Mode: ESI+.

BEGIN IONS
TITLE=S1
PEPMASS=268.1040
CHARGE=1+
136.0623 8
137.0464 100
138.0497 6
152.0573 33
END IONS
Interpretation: Ion C10H14N5O4+, likely [M+H]+ of C10H13N5O4; structure open. Class: Purine nucleosides. (p = 0.94). Retention 3.7 min. Energy setting: 35.
Fragment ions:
  152.0573 C5H6N5O+ (loss of C5H8O3)
  137.0464 C5H5N4O+ (loss of C5H9NO3)
  136.0623 C5H6N5+ (loss of C5H8O4)
Chance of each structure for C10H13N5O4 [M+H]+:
  2'-Deoxyguanosine, N=c1nc(O)c2ncn(C3CC(O)C(CO)O3)c2[nH]1: 14%
  other: 86%

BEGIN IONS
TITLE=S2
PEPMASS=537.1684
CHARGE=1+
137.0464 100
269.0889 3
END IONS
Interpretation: Composition C20H25N8O10+; not identified further. (p = 0.99). Retention 3.8 min. Energy setting: 35.
Fragment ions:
  137.0464 C5H5N4O+
Chance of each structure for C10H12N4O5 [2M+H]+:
  Inosine, O=c1nc[nH]c2c1ncn2C1OC(CO)C(O)C1O: 30%
  other: 70%

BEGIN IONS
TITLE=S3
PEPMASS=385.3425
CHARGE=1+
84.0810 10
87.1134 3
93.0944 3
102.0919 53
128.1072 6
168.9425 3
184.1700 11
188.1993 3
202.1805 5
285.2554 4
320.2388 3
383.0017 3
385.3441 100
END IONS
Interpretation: Ion C22H45N2O3+, likely [M+H]+ of C22H44N2O3; structure open. (p = 0.95). Retention 3.8 min. Energy setting: 35.
Fragment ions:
  385.3441 precursor
  285.2554 C16H33N2O2+ (loss of C6H12O)
  202.1805 C11H24NO2+ (loss of C11H21NO)
  184.1700 C11H22NO+
  128.1072 C7H14NO+
  102.0919 C5H12NO+
  84.0810 C5H10N+

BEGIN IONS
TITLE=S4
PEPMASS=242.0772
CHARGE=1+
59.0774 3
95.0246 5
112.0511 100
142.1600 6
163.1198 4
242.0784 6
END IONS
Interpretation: Composition C9H12N3O5+; not identified further. (p = 0.99). Retention 4.1 min. Energy setting: 35.
Fragment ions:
  242.0784 precursor
  112.0511 C4H6N3O+ (loss of C5H6O4)
  95.0246 C4H3N2O+ (loss of C5H9NO4)
Chance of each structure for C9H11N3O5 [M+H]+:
  Nc1ccn(C2OC(CO)C(O)C2=O)c(=O)n1: 7%
  Nc1ccn(C(C=O)OC(C=O)CO)c(=O)n1: 7%
  other: 86%

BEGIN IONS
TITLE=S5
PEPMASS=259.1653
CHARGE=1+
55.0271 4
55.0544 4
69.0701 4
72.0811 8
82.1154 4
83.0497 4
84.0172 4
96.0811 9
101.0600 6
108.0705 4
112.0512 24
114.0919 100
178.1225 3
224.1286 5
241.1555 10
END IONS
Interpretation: Ion C12H23N2O4+, likely [M+H]+ of C12H22N2O4; structure open. (p = 0.94). Retention 4.1 min. Energy setting: 35.
Fragment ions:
  241.1555 C12H21N2O3+ (loss of H2O)
  224.1286 C12H18NO3+ (loss of H2O + NH3)
  114.0919 C6H12NO+ (loss of C6H11NO3)
  101.0600 C5H9O2+ (loss of C7H14N2O2)
  96.0811 C6H10N+ (loss of C6H13NO4)
  72.0811 C4H10N+ (loss of C8H13NO4)
Chance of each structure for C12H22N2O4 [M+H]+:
  NC(=O)CCCCCNC(=O)CCCCC(=O)O (in silico): 15%
  other: 85%

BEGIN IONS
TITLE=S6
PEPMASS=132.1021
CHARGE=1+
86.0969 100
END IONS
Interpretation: Ion C6H14NO2+, likely [M+H]+ of C6H13NO2; structure open. Class: Carboxylic acids and derivatives. (p = 0.99). Retention 4.3 min. Energy setting: 35.
Fragment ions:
  86.0969 C5H12N+ (loss of CH2O2)
Chance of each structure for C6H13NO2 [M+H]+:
  Leucine, CC(C)CC(N)C(=O)O: 31%
  Isoleucine, CCC(C)C(N)C(=O)O: 8%
  Norleucine, CCCCC(N)C(=O)O: 5%
  other: 56%

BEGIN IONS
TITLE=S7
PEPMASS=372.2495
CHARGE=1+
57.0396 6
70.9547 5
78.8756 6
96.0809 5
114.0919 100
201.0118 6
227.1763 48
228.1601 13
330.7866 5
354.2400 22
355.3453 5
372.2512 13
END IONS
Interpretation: Composition C18H34N3O5+; not identified further. (p = 0.98). Retention 4.4 min. Energy setting: 35.
Fragment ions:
  372.2512 precursor
  354.2400 C18H32N3O4+ (loss of H2O)
  228.1601 C12H22NO3+ (loss of C6H12N2O2)
  227.1763 C12H23N2O2+ (loss of C6H11NO3)
  114.0919 C6H12NO+
  96.0809 C6H10N+

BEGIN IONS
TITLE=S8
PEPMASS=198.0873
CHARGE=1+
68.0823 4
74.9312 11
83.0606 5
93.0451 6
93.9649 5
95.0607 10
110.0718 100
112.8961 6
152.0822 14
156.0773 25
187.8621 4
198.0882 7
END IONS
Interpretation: Level 2: N-Acetylhistidine | C8H11N3O3 | [M+H]+ | CC(=O)NC(Cc1c[nH]cn1)C(=O)O. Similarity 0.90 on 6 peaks. Retention 4.6 min. Energy setting: 35.
Fragment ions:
  198.0882 precursor
  156.0773 C6H10N3O2+ (loss of C2H2O)
  152.0822 C7H10N3O+ (loss of CH2O2)
  110.0718 C5H8N3+ histidine immonium
  95.0607 C5H7N2+ (loss of C3H5NO3)
  93.0451 C5H5N2+ (loss of C3H7NO3)
  83.0606 C4H7N2+ (piece *Cc1c[nH]cn1)

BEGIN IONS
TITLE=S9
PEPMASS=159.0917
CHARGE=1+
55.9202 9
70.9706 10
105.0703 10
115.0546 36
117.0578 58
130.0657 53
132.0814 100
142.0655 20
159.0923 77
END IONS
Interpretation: Ion C10H11N2+, likely [M+H]+ of C10H10N2; structure open. (p = 0.92). Retention 4.7 min. Energy setting: 35.
Fragment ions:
  159.0923 precursor
  142.0655 C10H8N+ (loss of NH3)
  132.0814 C9H10N+ (loss of HCN)
  130.0657 C9H8N+ (loss of CH3N)
  117.0578 C8H7N+•
  115.0546 C9H7+ (loss of CH4N2)
  105.0703 C8H9+ (loss of C2H2N2)
Chance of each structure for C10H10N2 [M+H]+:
  1,2,3,4-tetrahydropyrrolo[2,3-b]indole, c1ccc2c3c([nH]c2c1)NCC3: 39%
  3-(aziridin-2-yl)-1H-indole, c1ccc2c(C3CN3)c[nH]c2c1: 10%
  2-(1H-indol-3-yl)ethanimine, N=CCc1c[nH]c2ccccc12: 6%
  other: 45%

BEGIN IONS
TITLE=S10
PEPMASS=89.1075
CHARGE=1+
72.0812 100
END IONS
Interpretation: Ion C4H13N2+, likely [M+H]+ of C4H12N2; structure open. (p = 0.93). Retention 5.1 min. Energy setting: 35.
Fragment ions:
  72.0812 C4H10N+ (loss of NH3)
Chance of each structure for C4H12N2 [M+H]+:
  Putrescine, NCCCCN: 37%
  1,1-Dimethylethylenediamine, CN(C)CCN: 5%
  N-Ethylethylenediamine, CCNCCN: 4%
  other: 54%

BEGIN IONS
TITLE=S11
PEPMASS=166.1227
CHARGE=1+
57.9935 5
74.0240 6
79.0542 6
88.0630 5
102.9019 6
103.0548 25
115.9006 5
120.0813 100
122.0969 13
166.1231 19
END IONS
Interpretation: Composition C10H16NO+; not identified further. (p = 1.00). Retention 5.2 min. Energy setting: 35.
Fragment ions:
  166.1231 precursor
  122.0969 C8H12N+ (loss of C2H4O)
  120.0813 C8H10N+ (loss of C2H6O)
  103.0548 C8H7+ (loss of C2H9NO)
  79.0542 C6H7+ (loss of C4H9NO)

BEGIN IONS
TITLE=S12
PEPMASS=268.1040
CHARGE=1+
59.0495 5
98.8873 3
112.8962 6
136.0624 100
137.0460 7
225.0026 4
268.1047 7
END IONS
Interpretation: Ion C10H14N5O4+, likely [M+H]+ of C10H13N5O4; structure open. (p = 0.74). Retention 5.2 min. Energy setting: 35.
Fragment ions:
  268.1047 precursor
  137.0460 C5H5N4O+ (loss of C5H9NO3)
  136.0624 C5H6N5+ (loss of C5H8O4)
  59.0495 C3H7O+
Chance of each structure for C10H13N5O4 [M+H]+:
  Adenosine, Nc1ncnc2c1ncn2C1OC(CO)C(O)C1O: 37%
  2-(6-aminopurin-9-yl)-5-methoxyoxolane-3,4-diol, COC1OC(n2cnc3c(N)ncnc32)C(O)C1O: 6%
  2-(hydroxymethyl)-5-(2-imino-1H-purin-9-yl)oxolane-3,4-diol, N=c1nc2c(c[nH]1)ncn2C1OC(CO)C(O)C1O: 5%
  other: 52%

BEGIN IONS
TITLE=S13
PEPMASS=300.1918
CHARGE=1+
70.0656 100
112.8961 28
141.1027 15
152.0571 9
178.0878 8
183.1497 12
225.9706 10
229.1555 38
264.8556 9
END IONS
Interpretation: Ion C14H26N3O4+, likely [M+H]+ of C14H25N3O4; structure open. (p = 0.99). Retention 5.3 min. Energy setting: 35.
Fragment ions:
  229.1555 C11H21N2O3+ (loss of C3H5NO)
  183.1497 C10H19N2O+ (loss of C4H7NO3)
  141.1027 C7H13N2O+ (loss of C7H13NO3)
  70.0656 C4H8N+
Chance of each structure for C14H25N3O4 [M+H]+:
  Ala-Pro-Ile, CCC(C)C(NC(=O)C1CCCN1C(=O)C(C)N)C(=O)O: 10%
  Ala-Pro-Leu, CC(C)CC(NC(=O)C1CCCN1C(=O)C(C)N)C(=O)O: 4%
  other: 86%

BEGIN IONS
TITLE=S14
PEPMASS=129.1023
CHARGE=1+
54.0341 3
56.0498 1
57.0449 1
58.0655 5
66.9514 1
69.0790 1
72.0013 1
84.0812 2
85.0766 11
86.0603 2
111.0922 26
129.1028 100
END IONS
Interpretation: Composition C6H13N2O+; not identified further. (p = 1.00). Retention 5.5 min. Energy setting: 35.
Fragment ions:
  129.1028 precursor
  111.0922 C6H11N2+ (loss of H2O)
  86.0603 C4H8NO+ (loss of C2H5N)
  85.0766 C4H9N2+ (loss of C2H4O)
  84.0812 C5H10N+ (loss of CH3NO)
  58.0655 C3H8N+ (loss of C3H5NO)
  57.0449 C2H5N2+ (loss of C4H8O)
  56.0498 C3H6N+ (loss of C3H7NO)
  54.0341 C3H4N+ (loss of C3H9NO)

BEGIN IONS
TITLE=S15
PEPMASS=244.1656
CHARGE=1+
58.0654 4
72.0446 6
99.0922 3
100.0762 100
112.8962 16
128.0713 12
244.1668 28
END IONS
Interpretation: Best formula C11H21N3O3 as [M+H]+; not identified further. Retention 5.6 min. Energy setting: 35.
Fragment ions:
  244.1668 precursor
  128.0713 C6H10NO2+ (loss of C5H12N2O)
  100.0762 C5H10NO+ (loss of C6H12N2O2)
  72.0446 C3H6NO+ (loss of C8H16N2O2)

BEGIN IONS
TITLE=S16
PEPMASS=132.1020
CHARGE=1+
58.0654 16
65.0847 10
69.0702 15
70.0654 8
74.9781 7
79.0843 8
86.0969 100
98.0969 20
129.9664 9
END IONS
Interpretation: Ion C6H14NO2+, likely [M+H]+ of C6H13NO2; structure open. (p = 0.95). Retention 5.6 min. Energy setting: 35.
Fragment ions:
  86.0969 C5H12N+ (loss of CH2O2)
  70.0654 C4H8N+ (loss of C2H6O2)
  69.0702 C5H9+ (loss of CH5NO2)
  58.0654 C3H8N+ (loss of C3H6O2)
Chance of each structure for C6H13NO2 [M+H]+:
  Isoleucine, CCC(C)C(N)C(=O)O: 35%
  other: 65%

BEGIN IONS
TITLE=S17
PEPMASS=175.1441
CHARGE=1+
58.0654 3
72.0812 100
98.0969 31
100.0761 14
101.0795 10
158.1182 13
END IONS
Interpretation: Ion C8H19N2O2+, likely [M+H]+ of C8H18N2O2; structure open. (p = 0.90). Retention 5.7 min. Energy setting: 35.
Fragment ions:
  158.1182 C8H16NO2+ (loss of NH3)
  100.0761 C5H10NO+ (loss of C3H9NO)
  98.0969 C6H12N+ (loss of C2H7NO2)
  72.0812 C4H10N+ (loss of C4H9NO2)
Chance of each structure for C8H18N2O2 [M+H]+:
  CC(CC(=O)O)NCCCCN: 15%
  methyl 2-(4-aminobutylamino)propanoate, COC(=O)C(C)NCCCCN: 3%
  other: 82%

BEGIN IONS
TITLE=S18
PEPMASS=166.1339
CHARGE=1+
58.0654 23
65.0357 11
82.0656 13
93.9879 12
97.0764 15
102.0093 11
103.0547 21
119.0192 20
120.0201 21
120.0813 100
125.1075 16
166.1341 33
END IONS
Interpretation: Composition C9H16N3+; not identified further. (p = 0.91). Retention 5.8 min. Energy setting: 35.
Fragment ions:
  166.1341 precursor
  125.1075 C7H13N2+ (loss of C2H3N)
  120.0813 C8H10N+ (loss of CH6N2)
  97.0764 C5H9N2+ (loss of C4H7N)
  82.0656 C5H8N+ (loss of C4H8N2)
  58.0654 C3H8N+ (loss of C6H8N2)

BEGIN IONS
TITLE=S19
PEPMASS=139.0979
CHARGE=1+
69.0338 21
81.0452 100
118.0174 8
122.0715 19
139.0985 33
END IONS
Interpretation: Composition C6H11N4+; not identified further. (p = 1.00). Retention 6.0 min. Energy setting: 35.
Fragment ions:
  139.0985 precursor
  122.0715 C6H8N3+ (loss of NH3)
  81.0452 C4H5N2+ (loss of C2H6N2)

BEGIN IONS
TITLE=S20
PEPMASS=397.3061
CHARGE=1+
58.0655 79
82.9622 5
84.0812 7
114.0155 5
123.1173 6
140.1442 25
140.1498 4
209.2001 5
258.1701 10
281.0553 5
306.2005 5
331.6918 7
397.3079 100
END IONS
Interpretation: Ion C22H41N2O4+, likely [M+H]+ of C22H40N2O4; structure open. Class: Fatty Acyls. (p = 0.96). Retention 6.0 min. Energy setting: 35.
Fragment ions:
  397.3079 precursor
  140.1442 C9H18N+
  123.1173 C9H15+
  84.0812 C5H10N+
  58.0655 C3H8N+
Chance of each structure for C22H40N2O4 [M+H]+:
  bis(2,2,6,6-tetramethylpiperidin-4-yl) butanedioate, CC1(C)CC(OC(=O)CCC(=O)OC2CC(C)(C)NC(C)(C)C2)CC(C)(C)N1: 22%
  CC(C(=O)OC1CC(C)(C)NC(C)(C)C1)C(=O)OC1CC(C)(C)NC(C)(C)C1: 7%
  CC1(C)CC(OC(=O)C(CC(=O)O)C2CC(C)(C)NC(C)(C)C2)CC(C)(C)N1: 4%
  other: 67%

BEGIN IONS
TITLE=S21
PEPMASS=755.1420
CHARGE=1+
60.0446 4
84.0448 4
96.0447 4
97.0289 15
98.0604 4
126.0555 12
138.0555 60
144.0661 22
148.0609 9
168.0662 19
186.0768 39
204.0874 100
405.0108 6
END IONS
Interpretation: Level 4: C22H34N4O23S | [M+H]+. Retention 6.1 min. Energy setting: 35.
Fragment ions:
  204.0874 C8H14NO5+
  186.0768 C8H12NO4+
  168.0662 C8H10NO3+
  148.0609 C5H10NO4+
  144.0661 C6H10NO3+
  138.0555 C7H8NO2+
  126.0555 C6H8NO2+
  97.0289 C5H5O2+
  84.0448 C4H6NO+
  60.0446 C2H6NO+

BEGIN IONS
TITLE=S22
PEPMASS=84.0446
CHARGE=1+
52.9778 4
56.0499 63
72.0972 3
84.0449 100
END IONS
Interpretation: Composition C4H6NO+; not identified further. May be an in-source fragment. (p = 0.97). Retention 6.1 min. Energy setting: 35.
Fragment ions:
  84.0449 precursor
  56.0499 C3H6N+ (loss of CO)

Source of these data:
Sample origin: Vibrio cholerae
Mass spectrometer: Thermo Fusion Orbitrap
Study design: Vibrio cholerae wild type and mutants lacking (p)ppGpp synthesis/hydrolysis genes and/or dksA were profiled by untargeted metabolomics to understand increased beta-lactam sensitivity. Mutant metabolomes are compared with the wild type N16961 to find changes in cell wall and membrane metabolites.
Method: hilic pos
Material: bacterial cells
Strain: N16961 background
Run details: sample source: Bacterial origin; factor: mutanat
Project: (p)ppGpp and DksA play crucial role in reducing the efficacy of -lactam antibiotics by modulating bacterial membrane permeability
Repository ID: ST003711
